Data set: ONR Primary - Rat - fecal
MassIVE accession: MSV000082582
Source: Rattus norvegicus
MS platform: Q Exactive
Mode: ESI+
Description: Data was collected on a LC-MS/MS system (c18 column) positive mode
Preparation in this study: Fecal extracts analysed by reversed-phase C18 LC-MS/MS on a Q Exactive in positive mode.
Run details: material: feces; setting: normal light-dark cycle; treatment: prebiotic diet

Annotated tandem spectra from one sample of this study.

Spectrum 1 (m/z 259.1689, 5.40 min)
95.0853; 4 <C7H11+ (loss of C10H12O2)> | 105.0700; 6 <C8H9+ (loss of C9H14O2)> | 107.0856; 6 <C8H11+ (loss of C9H12O2)> | 119.0857; 6 <C9H11+ (loss of C8H12O2)> | 133.1013; 7 <C10H13+ (loss of C7H10O2)> | 145.1012; 8 <C11H13+ (loss of C6H10O2)> | 157.1013; 13 <C12H13+ (loss of C5H10O2)> | 159.1170; 18 <C12H15+ (loss of C5H8O2)>
171.1171; 14 <C13H15+ (loss of C4H8O2)> | 185.1330; 7 <C14H17+ (loss of C3H6O2)> | 199.1485; 7 <C15H19+ (loss of C2H4O2)> | 213.1642; 100 <C16H21+ (loss of CH2O2)> | 214.1674; 8 | 215.1189; 5 | 224.1257; 15 | 225.1325; 5
241.1589; 7 <C17H21O+ (loss of H2O)> | 259.1696; 47 <C17H23O2+ precursor>
Identity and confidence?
Composition C17H23O2+; not identified further. Estimated probability 1.00.
Possible structures for C17H22O2 [M+H]+ (probability): 10% C=C1CCC2C(OC(=O)C23CC3C)C2C(=C)CCC12; 90% something else

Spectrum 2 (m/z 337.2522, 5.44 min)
95.0856; 9 <C7H11+> | 107.0856; 9 <C8H11+> | 119.0855; 6 <C9H11+> | 143.0856; 8 <C11H11+ (loss of C13H22O)> | 145.1013; 12 <C11H13+ (loss of C13H20O)> | 147.1170; 8 <C11H15+ (loss of C13H18O)> | 159.1171; 6 <C12H15+ (loss of C12H18O)> | 199.1483; 10 <C15H19+ (loss of C9H14O)>
209.1326; 18 <C16H17+ (loss of C8H16O)> | 211.1485; 7 <C16H19+ (loss of C8H14O)> | 225.1640; 9 <C17H21+ (loss of C7H12O)> | 227.1434; 16 <C16H19O+ (loss of C8H14)> | 237.1640; 10 <C18H21+ (loss of C6H12O)> | 255.1745; 16 <C18H23O+ (loss of C6H10)> | 281.1895; 6 <C20H25O+ (loss of C4H8)> | 309.2574; 26 <C23H33+ (loss of CO)>
319.2421; 35 <C24H31+ (loss of H2O)> | 337.2528; 100 <C24H33O+ precursor>
What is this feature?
Composition C24H33O+; not identified further. Estimated probability 0.90.

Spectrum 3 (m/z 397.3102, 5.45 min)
81.0701; 18 <C6H9+> | 93.0700; 12 <C7H9+> | 95.0857; 24 <C7H11+> | 105.0700; 12 <C8H9+> | 107.0856; 18 <C8H11+> | 109.1014; 15 <C8H13+> | 119.0858; 12 <C9H11+> | 121.1014; 12 <C9H13+>
131.0854; 12 <C10H11+> | 133.1010; 13 <C10H13+> | 147.1172; 12 <C11H15+> | 159.1168; 20 <C12H15+> | 161.1328; 13 <C12H17+> | 173.1328; 16 <C13H17+> | 199.1484; 13 <C15H19+ (loss of C12H22O2)> | 255.2109; 18 <C19H27+ (loss of C8H14O2)>
379.3029; 13 | 397.3099; 100 <C27H41O2+ precursor>
Best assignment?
Composition C27H41O2+; not identified further. Estimated probability 1.00.
Possible structures (probability): 22% 3beta,7alpha-Dihydroxy-5-cholestenoate, CC(CCCC(C)C1CCC2C3C(O)C=C4CC(O)CCC4(C)C3CCC12C)C(=O)O as [M+H-2H2O]+; 4% CC(CCCC(C)C1CCC2C3C=CC4=CC(O)CCC4(C)C3CCC12C)C(=O)O as [M+H-H2O]+; 4% 3beta,4beta-dihydroxycholest-5-en-26-oate, CC(CCCC(C)C1CCC2C3CC=C4C(O)C(O)CCC4(C)C3CCC12C)C(=O)O as [M+H-2H2O]+; 70% something else

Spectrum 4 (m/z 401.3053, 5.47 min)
81.0701; 13 <C6H9+> | 85.0649; 20 <C5H9O+> | 95.0856; 26 <C7H11+> | 99.0807; 9 <C6H11O+> | 107.0858; 11 <C8H11+> | 109.1014; 29 <C8H13+> | 135.1168; 9 <C10H15+> | 149.0967; 32 <C10H13O+>
159.1169; 12 <C12H15+> | 161.1322; 22 <C12H17+> | 165.0914; 100 <C10H13O2+> | 175.1123; 8 <C12H15O+> | 177.0927; 9 | 189.1279; 10 <C13H17O+> | 203.1060; 8 <C13H15O2+ (loss of C13H26O)> | 205.1231; 19 <C13H17O2+ (loss of C13H24O)>
383.2197; 9 | 383.2946; 10 <C26H39O2+ (loss of H2O)>
Which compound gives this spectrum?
Composition C26H41O3+; not identified further. Estimated probability 0.99.

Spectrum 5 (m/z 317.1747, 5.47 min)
81.0699; 4 <C6H9+> | 95.0857; 12 <C7H11+> | 107.0856; 7 <C8H11+> | 149.0961; 8 <C10H13O+ (loss of C9H12O3)> | 165.0913; 100 <C10H13O2+ (loss of C9H12O2)> | 175.1122; 6 <C12H15O+ (loss of C7H10O3)> | 177.0915; 11 <C11H13O2+ (loss of C8H12O2)> | 189.0916; 9 <C12H13O2+ (loss of C7H12O2)>
203.1060; 13 <C13H15O2+ (loss of C6H10O2)> | 205.1230; 7 <C13H17O2+ (loss of C6H8O2)> | 217.1229; 6 <C14H17O2+ (loss of C5H8O2)> | 243.1377; 23 <C16H19O2+ (loss of C3H6O2)> | 261.1486; 9 <C16H21O3+ (loss of C3H4O)> | 271.2062; 8
Which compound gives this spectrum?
Composition C19H25O4+; not identified further. Likely class: Benzopyrans. Estimated probability 1.00.
Possible structures for C19H24O4 [M+H]+ (probability): 14% CC(=CC=CC1(C)CCc2c(C)c(O)c(C)c(C)c2O1)C(=O)O (in silico); 86% something else

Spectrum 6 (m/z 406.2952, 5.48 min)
145.1015; 13 <C11H13+> | 147.1172; 29 <C11H15+> | 161.1330; 5 <C12H17+> | 165.1277; 4 <C11H17O+> | 307.2434; 4 <C23H31+ (loss of CH9NO4)> | 325.2521; 72 <C23H33O+ (loss of CH7NO3)> | 326.2566; 8 | 335.2380; 11 <C24H31O+ (loss of H9NO3)>
353.2479; 25 <C24H33O2+ (loss of 2 H2O + NH3)> | 371.2582; 100 <C24H35O3+ (loss of H2O + NH3)> | 372.2611; 18 | 389.2690; 19 <C24H37O4+ (loss of NH3)>
Identity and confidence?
Composition C24H40NO4+; not identified further. Estimated probability 1.00.

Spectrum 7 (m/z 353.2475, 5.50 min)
107.0856; 6 <C8H11+> | 119.0857; 10 <C9H11+> | 143.0856; 6 <C11H11+> | 145.1014; 12 <C11H13+> | 147.1169; 11 <C11H15+> | 157.1014; 7 <C12H13+ (loss of C12H20O2)> | 169.1013; 8 <C13H13+ (loss of C11H20O2)> | 183.1171; 6 <C14H15+ (loss of C10H18O2)>
197.1327; 7 <C15H17+ (loss of C9H16O2)> | 199.1483; 14 <C15H19+ (loss of C9H14O2)> | 211.1483; 17 <C16H19+ (loss of C8H14O2)> | 225.1640; 7 <C17H21+ (loss of C7H12O2)> | 229.1590; 9 <C16H21O+ (loss of C8H12O)> | 243.1381; 7 <C16H19O2+ (loss of C8H14)> | 307.2418; 14 <C23H31+ (loss of CH2O2)> | 317.2267; 8 <C24H29+ (loss of 2 H2O)>
335.2370; 36 <C24H31O+ (loss of H2O)> | 353.2479; 100 <C24H33O2+ precursor>
What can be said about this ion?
Composition C24H33O2+; not identified further. Estimated probability 1.00.

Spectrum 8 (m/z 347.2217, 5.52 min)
81.0703; 8 <C6H9+> | 93.0700; 8 <C7H9+> | 95.0858; 10 <C7H11+> | 107.0855; 8 <C8H11+> | 149.0963; 12 <C10H13O+ (loss of C11H18O3)> | 159.1168; 8 <C12H15+ (loss of C9H16O4)> | 165.0913; 100 <C10H13O2+ (loss of C11H18O2)> | 175.1123; 7 <C12H15O+ (loss of C9H16O3)>
177.0912; 14 <C11H13O2+ (loss of C10H18O2)> | 177.1279; 13 <C12H17O+ (loss of C9H14O3)> | 189.0915; 8 <C12H13O2+ (loss of C9H18O2)> | 191.1064; 10 <C12H15O2+ (loss of C9H16O2)> | 203.1069; 57 <C13H15O2+ (loss of C8H16O2)> | 205.1229; 15 <C13H17O2+ (loss of C8H14O2)> | 217.1226; 15 <C14H17O2+ (loss of C7H14O2)> | 311.2001; 15 <C21H27O2+ (loss of 2 H2O)>
329.2114; 32 <C21H29O3+ (loss of H2O)> | 347.2220; 14 <C21H31O4+ precursor>
What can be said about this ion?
Ion C21H31O4+, likely [M+H]+ of C21H30O4; structure open. Estimated probability 0.96.
Possible structures for C21H30O4 [M+H]+ (probability): 13% Cc1c(C)c2c(c(C)c1O)C=CC(C)(CCCC(C)CCC(=O)O)O2 (in silico); 87% something else

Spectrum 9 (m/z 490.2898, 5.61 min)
86.0968; 14 <C5H12N+> | 104.1071; 100 <C5H14NO+> | 146.9820; 16 <C2H5NaO4P+> | 285.2428; 10 <C17H33O3+> | 431.2170; 40 <C19H37NaO7P+ (loss of C3H9N)> | 490.2919; 10 <C22H46NNaO7P+ precursor>
Which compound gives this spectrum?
[M+Na]+ of LPC 14:0, C22H46NO7P; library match, given at the level the spectrum supports. The spectrum gives chain length, not branching or attachment site.

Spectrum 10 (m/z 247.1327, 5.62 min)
99.0442; 48 <C5H7O2+ (loss of C10H12O)> | 101.0599; 12 <C5H9O2+ (loss of C10H10O)> | 105.0698; 14 <C8H9+ (loss of C7H10O3)> | 119.0859; 12 <C9H11+ (loss of C6H8O3)> | 121.0653; 11 <C8H9O+ (loss of C7H10O2)> | 124.0871; 83 | 133.0651; 15 <C9H9O+ (loss of C6H10O2)> | 135.1167; 9 <C10H15+ (loss of C5H4O3)>
145.0654; 13 <C10H9O+ (loss of C5H10O2)> | 159.0806; 9 <C11H11O+ (loss of C4H8O2)> | 159.1170; 38 <C12H15+ (loss of C3H4O3)> | 173.0966; 11 <C12H13O+ (loss of C3H6O2)> | 185.0966; 13 <C13H13O+ (loss of C2H6O2)> | 187.1120; 70 <C13H15O+ (loss of C2H4O2)> | 201.1278; 40 <C14H17O+ (loss of CH2O2)> | 211.1112; 11 <C15H15O+ (loss of 2 H2O)>
229.1228; 100 <C15H17O2+ (loss of H2O)> | 247.1330; 46 <C15H19O3+ precursor>
Which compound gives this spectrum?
Composition C15H19O3+; not identified further. Estimated probability 1.00.

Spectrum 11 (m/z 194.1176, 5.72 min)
58.0657; 19 <C3H8N+ (loss of C8H8O2)> | 71.9524; 16 | 81.0701; 21 <C6H9+ (loss of C5H7NO2)> | 93.0700; 9 <C7H9+ (loss of C4H7NO2)> | 95.0857; 6 <C7H11+ (loss of C4H5NO2)> | 107.0857; 7 <C8H11+ (loss of C3H5NO2)> | 111.9686; 6 | 112.9671; 3
112.9785; 8 | 130.9891; 9 | 133.1012; 10 <C10H13+ (loss of CH3NO2)> | 135.0443; 56 <C8H7O2+ (loss of C3H9N)> | 135.1170; 30 <C10H15+ (loss of CHNO2)> | 149.1328; 6 | 159.1167; 3 | 177.1276; 9
194.1178; 100 <C11H16NO2+ precursor>
Annotation?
Composition C11H16NO2+; not identified further. Estimated probability 1.00.
Possible structures for C11H16NO2 [M]+ (probability): 30% (4-carboxyphenyl)methyl-trimethylazanium, C[N+](C)(C)Cc1ccc(C(=O)O)cc1; 70% something else

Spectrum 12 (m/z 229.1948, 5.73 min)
81.0702; 8 <C6H9+ (loss of C11H16)> | 93.0700; 6 <C7H9+ (loss of C10H16)> | 95.0857; 10 <C7H11+ (loss of C10H14)> | 105.0700; 6 <C8H9+ (loss of C9H16)> | 107.0856; 7 <C8H11+ (loss of C9H14)> | 109.1014; 4 <C8H13+ (loss of C9H12)> | 119.0857; 8 <C9H11+ (loss of C8H14)> | 121.1014; 9 <C9H13+ (loss of C8H12)>
133.1013; 10 <C10H13+ (loss of C7H12)> | 135.1169; 11 <C10H15+ (loss of C7H10)> | 145.1013; 6 <C11H13+ (loss of C6H12)> | 147.1169; 9 <C11H15+ (loss of C6H10)> | 149.1325; 4 <C11H17+ (loss of C6H8)> | 159.1171; 8 <C12H15+ (loss of C5H10)> | 173.1328; 12 <C13H17+ (loss of C4H8)> | 187.1480; 6 <C14H19+ (loss of C3H6)>
201.1639; 3 <C15H21+ (loss of C2H4)> | 229.1954; 100 <C17H25+ precursor>
What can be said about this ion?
Composition C17H25+; not identified further. Estimated probability 0.99.

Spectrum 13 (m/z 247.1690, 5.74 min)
81.0702; 14 <C6H9+ (loss of C10H14O2)> | 93.0700; 10 <C7H9+ (loss of C9H14O2)> | 95.0857; 14 <C7H11+ (loss of C9H12O2)> | 101.0597; 13 <C5H9O2+ (loss of C11H14)> | 105.0700; 20 <C8H9+ (loss of C8H14O2)> | 107.0856; 12 <C8H11+ (loss of C8H12O2)> | 119.0857; 34 <C9H11+ (loss of C7H12O2)> | 131.0855; 11 <C10H11+ (loss of C6H12O2)>
133.1013; 30 <C10H13+ (loss of C6H10O2)> | 145.1013; 16 <C11H13+ (loss of C5H10O2)> | 147.1170; 15 <C11H15+ (loss of C5H8O2)> | 159.1171; 12 <C12H15+ (loss of C4H8O2)> | 169.1015; 11 <C13H13+ (loss of C3H10O2)> | 185.1328; 14 <C14H17+ (loss of C2H6O2)> | 187.1483; 50 <C14H19+ (loss of C2H4O2)> | 211.1486; 27 <C16H19+ (loss of 2 H2O)>
229.1592; 24 <C16H21O+ (loss of H2O)> | 247.1696; 100 <C16H23O2+ precursor>
Identity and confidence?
Composition C16H23O2+; not identified further. Estimated probability 1.00.

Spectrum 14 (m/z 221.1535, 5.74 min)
81.0702; 16 <C6H9+ (loss of C8H12O2)> | 93.0700; 16 <C7H9+ (loss of C7H12O2)> | 95.0857; 9 <C7H11+ (loss of C7H10O2)> | 105.0701; 18 <C8H9+ (loss of C6H12O2)> | 107.0856; 36 <C8H11+ (loss of C6H10O2)> | 119.0856; 20 <C9H11+ (loss of C5H10O2)> | 121.1012; 8 <C9H13+ (loss of C5H8O2)> | 133.1014; 12 <C10H13+ (loss of C4H8O2)>
147.0807; 7 <C10H11O+ (loss of C4H10O)> | 159.1173; 17 <C12H15+ (loss of C2H6O2)> | 161.0966; 7 <C11H13O+ (loss of C3H8O)> | 161.1327; 100 <C12H17+ (loss of C2H4O2)> | 165.0914; 11 <C10H13O2+ (loss of C4H8)> | 175.1122; 7 <C12H15O+ (loss of C2H6O)> | 175.1483; 19 <C13H19+ (loss of CH2O2)> | 185.1328; 18 <C14H17+ (loss of 2 H2O)>
203.1434; 39 <C14H19O+ (loss of H2O)> | 221.1540; 76 <C14H21O2+ precursor>
Identity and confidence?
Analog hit: Walleminone | C=C1CC(O)C(O)C(C)C(=O)CC2C1CC2(C)C | [M+H-H2O]+ | delta -14.0157 | -CH2. (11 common, 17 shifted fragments) Ion formula C14H21O2+. The formula is firmer than the structure.

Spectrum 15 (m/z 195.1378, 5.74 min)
55.0548; 5 <C4H7+ (loss of C8H12O2)> | 79.0546; 6 <C6H7+ (loss of C6H12O2)> | 81.0701; 55 <C6H9+ (loss of C6H10O2)> | 93.0700; 26 <C7H9+ (loss of C5H10O2)> | 95.0856; 16 <C7H11+ (loss of C5H8O2)> | 101.0598; 4 <C5H9O2+ (loss of C7H10)> | 107.0857; 21 <C8H11+ (loss of C4H8O2)> | 113.9639; 6
121.1014; 8 <C9H13+ (loss of C3H6O2)> | 133.1012; 11 <C10H13+ (loss of C2H6O2)> | 135.0442; 9 | 135.0809; 5 <C9H11O+ (loss of C3H8O)> | 135.1169; 100 <C10H15+ (loss of C2H4O2)> | 136.1204; 5 | 149.1328; 12 <C11H17+ (loss of CH2O2)> | 159.1171; 12 <C12H15+ (loss of 2 H2O)>
177.1276; 29 <C12H17O+ (loss of H2O)> | 195.1383; 17 <C12H19O2+ precursor>
Best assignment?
Composition C12H19O2+; not identified further. Likely class: Lactones. Estimated probability 1.00.

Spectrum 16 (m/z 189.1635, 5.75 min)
67.0548; 3 <C5H7+ (loss of C9H14)> | 79.0546; 3 <C6H7+ (loss of C8H14)> | 81.0701; 17 <C6H9+ (loss of C8H12)> | 91.0544; 4 <C7H7+ (loss of C7H14)> | 93.0700; 14 <C7H9+ (loss of C7H12)> | 95.0857; 27 <C7H11+ (loss of C7H10)> | 105.0701; 10 <C8H9+ (loss of C6H12)> | 107.0856; 17 <C8H11+ (loss of C6H10)>
109.1014; 9 <C8H13+ (loss of C6H8)> | 119.0857; 13 <C9H11+ (loss of C5H10)> | 121.1013; 4 <C9H13+ (loss of C5H8)> | 133.1014; 27 <C10H13+ (loss of C4H8)> | 143.0859; 2 | 145.1008; 2 <C11H13+ (loss of C3H8)> | 147.1170; 14 <C11H15+ (loss of C3H6)> | 161.1327; 10 <C12H17+ (loss of C2H4)>
171.1168; 2 | 189.1640; 100 <C14H21+ precursor>
What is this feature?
Composition C14H21+; not identified further. Estimated probability 1.00.

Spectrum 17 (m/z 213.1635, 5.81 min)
50.0469; 4 | 88.0759; 12 | 119.0856; 10 <C9H11+ (loss of C7H10)> | 143.0855; 8 <C11H11+ (loss of C5H10)> | 146.9077; 6 | 149.9413; 7 | 157.1010; 22 <C12H13+ (loss of C4H8)> | 171.1169; 11 <C13H15+ (loss of C3H6)>
213.1638; 100 <C16H21+ precursor>
Annotation?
Composition C16H21+; not identified further. Estimated probability 0.99.
Possible structures for C16H22O [M+H-H2O]+ (probability): 6% 1,1,4a-trimethyl-3,4,9,9a-tetrahydro-2H-fluoren-9-ol, CC1(C)CCCC2(C)c3ccccc3C(O)C12; 6% 1,4a-dimethyl-2,3,4,9,10,10a-hexahydrophenanthren-1-ol, CC1(O)CCCC2(C)c3ccccc3CCC12; 5% 2,4a-dimethyl-1,3,4,9,10,10a-hexahydrophenanthren-2-ol, CC1(O)CCC2(C)c3ccccc3CCC2C1; 83% something else

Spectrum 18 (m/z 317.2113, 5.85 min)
81.0704; 10 <C6H9+> | 95.0858; 10 <C7H11+> | 98.9848; 14 | 109.0286; 9 <C6H5O2+> | 109.1019; 11 <C8H13+> | 121.1021; 9 <C9H13+ (loss of C11H16O3)> | 135.0820; 8 | 145.1011; 8 <C11H13+ (loss of C9H16O3)>
151.0755; 46 <C9H11O2+ (loss of C11H18O)> | 165.0929; 7 | 175.1125; 14 <C12H15O+ (loss of C8H14O2)> | 177.0925; 8 | 191.1070; 63 <C12H15O2+ (loss of C8H14O)> | 215.1429; 9 <C15H19O+ (loss of C5H10O2)> | 253.1955; 9 <C19H25+ (loss of CH2O2 + H2O)> | 271.2065; 32 <C19H27O+ (loss of CH2O2)>
317.2109; 100 <C20H29O3+ precursor>
Best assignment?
Composition C20H29O3+; not identified further. Estimated probability 1.00.

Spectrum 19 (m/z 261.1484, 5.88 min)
99.0442; 39 <C5H7O2+ (loss of C11H14O)> | 101.0598; 20 <C5H9O2+ (loss of C11H12O)> | 119.0856; 12 <C9H11+ (loss of C7H10O3)> | 133.1013; 22 <C10H13+ (loss of C6H8O3)> | 135.0804; 11 <C9H11O+ (loss of C7H10O2)> | 147.0806; 23 <C10H11O+ (loss of C6H10O2)> | 159.0808; 16 <C11H11O+ (loss of C5H10O2)> | 161.0967; 11 <C11H13O+ (loss of C5H8O2)>
173.0963; 11 <C12H13O+ (loss of C4H8O2)> | 173.1325; 14 <C13H17+ (loss of C3H4O3)> | 183.1169; 20 <C14H15+ (loss of C2H6O3)> | 197.1322; 14 <C15H17+ (loss of CH2O2 + H2O)> | 199.1121; 33 <C14H15O+ (loss of C2H6O2)> | 201.1275; 18 <C14H17O+ (loss of C2H4O2)> | 215.1435; 47 <C15H19O+ (loss of CH2O2)> | 225.1279; 16 <C16H17O+ (loss of 2 H2O)>
243.1382; 100 <C16H19O2+ (loss of H2O)> | 261.1488; 71 <C16H21O3+ precursor>
Which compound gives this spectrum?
Ion C16H21O3+, likely [M+H]+ of C16H20O3; structure open. Estimated probability 0.81.
Possible structures (probability): 5% CC(O)C=CC1C=CC(=O)C1=CCCCCCC(=O)O as [M+H-H2O]+; 5% CC=CCC1C=CC(=O)C1=CCC1CCCC(=O)O1 as [M+H]+; 90% something else

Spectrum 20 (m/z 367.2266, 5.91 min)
67.0545; 4 <C5H7+> | 74.0039; 4 | 81.0705; 5 <C6H9+> | 95.8816; 5 | 121.1012; 7 <C9H13+> | 123.1166; 5 <C9H15+> | 145.1019; 5 <C11H13+> | 171.0806; 8 <C12H11O+ (loss of C12H20O2)>
173.0962; 100 <C12H13O+ (loss of C12H18O2)> | 199.1116; 8 <C14H15O+ (loss of C10H16O2)> | 211.1114; 9 <C15H15O+ (loss of C9H16O2)> | 225.1284; 11 <C16H17O+ (loss of C8H14O2)> | 239.1445; 7 <C17H19O+ (loss of C7H12O2)> | 320.2551; 9
Identity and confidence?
Composition C24H31O3+; not identified further. Estimated probability 1.00.
